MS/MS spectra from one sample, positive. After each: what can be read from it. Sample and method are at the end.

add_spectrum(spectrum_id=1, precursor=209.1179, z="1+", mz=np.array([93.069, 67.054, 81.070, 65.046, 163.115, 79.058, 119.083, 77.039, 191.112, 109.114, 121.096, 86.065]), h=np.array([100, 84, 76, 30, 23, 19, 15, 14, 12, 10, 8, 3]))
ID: Composition C12H17O3+; not identified further. Estimated probability 0.99. tR 1066 s.

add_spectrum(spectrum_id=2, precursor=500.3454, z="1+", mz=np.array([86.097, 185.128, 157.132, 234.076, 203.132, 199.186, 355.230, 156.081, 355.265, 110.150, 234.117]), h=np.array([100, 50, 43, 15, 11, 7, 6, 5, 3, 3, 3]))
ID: Fragment formulas: 355.230 C17H31N4O4+, 185.128 C9H17N2O2+, 157.132 C8H17N2O+, 156.081 C11H10N+, 86.097 C5H12N+. Ion C24H46N5O6+, likely [M+H]+ of C24H45N5O6; structure open. Likely class: Polypeptides. Estimated probability 0.94. tR 1084 s.

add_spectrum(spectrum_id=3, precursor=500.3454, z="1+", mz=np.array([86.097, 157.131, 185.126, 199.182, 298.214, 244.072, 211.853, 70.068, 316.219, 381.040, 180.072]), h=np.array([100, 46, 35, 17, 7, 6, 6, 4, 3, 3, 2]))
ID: Ion C24H46N5O6+, likely [M+H]+ of C24H45N5O6; structure open. Likely class: Polypeptides. Estimated probability 0.96. tR 1086 s.

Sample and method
Organism or sample type: Nocardia sp.
Acquired on: 6530A Q-TOF LC/MS
Strain: CC227C
Latitude and longitude as deposited: 26.59 N, 102.03 W
Dataset: Mexican Actinobacterial Isolates
